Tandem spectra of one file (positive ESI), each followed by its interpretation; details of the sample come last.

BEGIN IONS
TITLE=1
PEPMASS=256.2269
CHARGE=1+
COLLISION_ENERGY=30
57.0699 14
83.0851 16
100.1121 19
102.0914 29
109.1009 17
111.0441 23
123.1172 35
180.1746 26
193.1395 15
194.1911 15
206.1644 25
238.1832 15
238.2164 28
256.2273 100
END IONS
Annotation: The ion is C15H30NO2+. Confidence 0.99. Retention 57 s.
Fragment ions: 57.0699: C4H9+; 83.0851: C6H11+; 109.1009: C8H13+; 111.0441: C6H7O2+; 123.1172: C9H15+; 180.1746: C12H22N+ (C3H8O2 lost); 238.2164: C15H28NO+ (H2O lost); 256.2273: precursor

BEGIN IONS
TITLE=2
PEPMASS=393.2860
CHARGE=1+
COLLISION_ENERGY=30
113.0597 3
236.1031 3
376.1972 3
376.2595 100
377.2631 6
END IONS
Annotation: Tentative composition C21H37N4O3+. Confidence 0.85. Retention 57 s.
Fragment ions: 376.2595: C21H34N3O3+ (NH3 lost)

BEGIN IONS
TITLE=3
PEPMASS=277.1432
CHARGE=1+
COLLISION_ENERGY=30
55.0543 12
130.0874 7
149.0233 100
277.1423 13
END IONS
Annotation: The ion is C16H21O4+. Confidence 0.95. Retention 58 s.
Fragment ions: 55.0543: C4H7+; 149.0233: C8H5O3+; 277.1423: precursor
Chance of each structure: 0.08 Mono(2-ethyl-5-hydroxyhexyl)phthalate, CCC(CCC(C)O)COC(=O)c1ccccc1C(=O)O as [M+H-H2O]+; 0.06 CC1(C)CCC(OC(=O)c2ccccc2C(=O)O)CC1 as [M+H]+; 0.03 2-O-but-2-enyl 1-O-butyl benzene-1,2-dicarboxylate, CC=CCOC(=O)c1ccccc1C(=O)OCCCC as [M+H]+; 0.83 none of these

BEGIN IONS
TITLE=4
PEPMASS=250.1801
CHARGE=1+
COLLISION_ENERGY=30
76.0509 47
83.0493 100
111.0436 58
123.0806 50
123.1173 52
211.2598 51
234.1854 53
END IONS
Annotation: The ion is C15H24NO2+. Confidence 0.95. Retention 58 s.
Fragment ions: 83.0493: C5H7O+; 111.0436: C6H7O2+; 123.0806: C8H11O+; 123.1173: C9H15+

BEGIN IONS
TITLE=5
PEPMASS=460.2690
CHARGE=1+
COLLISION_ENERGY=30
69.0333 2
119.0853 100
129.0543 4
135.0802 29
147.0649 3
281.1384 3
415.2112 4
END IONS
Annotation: Formula only (level 4): ion C26H38NO6+; adduct uncertain. Retention 59 s.
Fragment ions: 119.0853: C9H11+; 129.0543: C6H9O3+; 135.0802: C9H11O+

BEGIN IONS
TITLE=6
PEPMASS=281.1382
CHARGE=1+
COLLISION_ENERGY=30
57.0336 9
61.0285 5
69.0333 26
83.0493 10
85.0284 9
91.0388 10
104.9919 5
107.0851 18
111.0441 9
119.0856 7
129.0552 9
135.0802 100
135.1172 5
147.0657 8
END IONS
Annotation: The ion is C15H21O5+. Confidence 1.00. Retention 59 s.
Fragment ions: 57.0336: C3H5O+; 61.0285: C2H5O2+; 69.0333: C4H5O+; 83.0493: C5H7O+; 85.0284: C4H5O2+; 91.0388: C3H7O3+; 107.0851: C8H11+; 111.0441: C6H7O2+; 119.0856: C9H11+; 129.0552: C6H9O3+; 135.0802: C9H11O+; 135.1172: C10H15+; 147.0657: C6H11O4+
Chance of each structure for C15H22O6 [M+H-H2O]+: 0.27 Cc1ccc(C2OC(CO)C(O)C(C(O)CO)O2)cc1C; 0.09 Cc1ccc(C2OCC(O)C(C(O)C(O)CO)O2)cc1C; 0.07 Cc1ccc(C2OCC(O)C(C(O)C(O)CO)O2)c(C)c1; 0.57 none of these

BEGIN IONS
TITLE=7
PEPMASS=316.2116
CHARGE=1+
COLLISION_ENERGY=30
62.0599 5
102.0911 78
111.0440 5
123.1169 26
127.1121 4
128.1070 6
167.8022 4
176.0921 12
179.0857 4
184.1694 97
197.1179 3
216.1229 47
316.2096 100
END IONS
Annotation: The ion is C16H30NO5+. Confidence 1.00. Retention 59 s.
Fragment ions: 62.0599: C2H8NO+; 102.0911: C5H12NO+; 111.0440: C6H7O2+; 123.1169: C9H15+; 128.1070: C7H14NO+; 176.0921: C7H14NO4+; 184.1694: C11H22NO+; 216.1229: C10H18NO4+; 316.2096: precursor

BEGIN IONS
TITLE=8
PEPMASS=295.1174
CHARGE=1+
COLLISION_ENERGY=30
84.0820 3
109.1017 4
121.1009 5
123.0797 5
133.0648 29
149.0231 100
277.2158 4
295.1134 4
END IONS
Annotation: Tentative composition C15H19O6+. Confidence 0.83. Retention 59 s.
Fragment ions: 109.1017: C8H13+; 121.1009: C9H13+; 123.0797: C8H11O+; 133.0648: C9H9O+; 149.0231: C8H5O3+

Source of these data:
Acquired on: Thermo Orbitrap ID-X Tribrid
Method: positive mode lipidomics, C18
Run type: pooled QC
Sample: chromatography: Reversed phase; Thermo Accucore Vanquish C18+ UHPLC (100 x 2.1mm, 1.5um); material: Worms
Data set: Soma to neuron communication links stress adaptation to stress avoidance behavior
